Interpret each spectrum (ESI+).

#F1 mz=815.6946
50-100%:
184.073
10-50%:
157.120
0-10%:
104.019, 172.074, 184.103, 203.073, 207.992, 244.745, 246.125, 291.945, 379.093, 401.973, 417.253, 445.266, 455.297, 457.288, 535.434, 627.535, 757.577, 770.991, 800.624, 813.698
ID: Lipid: SM 42:1;O2 (C47H95N2O6P, [M+H]+). Elutes at 8.1 min.
Annotated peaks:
m/z 172.074 C4H15NO4P+
m/z 184.073 C5H15NO4P+
m/z 246.125 C11H21NO3P+

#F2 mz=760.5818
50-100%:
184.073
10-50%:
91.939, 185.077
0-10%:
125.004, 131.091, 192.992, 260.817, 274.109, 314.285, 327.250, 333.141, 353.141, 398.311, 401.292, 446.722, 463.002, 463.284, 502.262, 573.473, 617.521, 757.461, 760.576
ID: [M+H]+ of PC 34:1, C42H82NO8P (rule-based lipid annotation). Elutes at 9.4 min.
Annotated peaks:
m/z 184.073 C5H15NO4P+
m/z 314.285 C22H36N+
m/z 463.284 C23H44O7P+
m/z 760.576 precursor

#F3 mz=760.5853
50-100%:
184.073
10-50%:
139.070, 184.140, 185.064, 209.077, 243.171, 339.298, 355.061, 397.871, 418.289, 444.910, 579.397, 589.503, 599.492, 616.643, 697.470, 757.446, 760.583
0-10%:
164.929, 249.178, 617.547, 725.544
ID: PC 34:1, C42H82NO8P, [M+H]+; phosphatidylcholine by its class-specific fragments. Elutes at 8.9 min.
Annotated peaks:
m/z 184.073 C5H15NO4P+
m/z 617.547 C40H73O4+
m/z 725.544 C42H78O7P+ (H2O + NH3 lost)
m/z 760.583 precursor

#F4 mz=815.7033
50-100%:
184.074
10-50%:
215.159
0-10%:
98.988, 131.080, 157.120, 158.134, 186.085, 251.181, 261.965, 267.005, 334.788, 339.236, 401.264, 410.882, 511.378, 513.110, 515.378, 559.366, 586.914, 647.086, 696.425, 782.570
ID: sphingomyelin; SM 42:1;O2; C47H95N2O6P; [M+H]+. Elutes at 8.0 min.
Annotated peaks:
m/z 184.074 C5H15NO4P+
m/z 251.181 C19H23+

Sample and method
Organism or sample type: Mus musculus
Mass spectrometer: maXis
Preparation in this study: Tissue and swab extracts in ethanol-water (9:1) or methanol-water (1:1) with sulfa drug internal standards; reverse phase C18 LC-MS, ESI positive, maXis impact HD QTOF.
Health: healthy
Sex: female
Genotype: specific pathogen free
Extract: ethanol-water (9:1)
Method: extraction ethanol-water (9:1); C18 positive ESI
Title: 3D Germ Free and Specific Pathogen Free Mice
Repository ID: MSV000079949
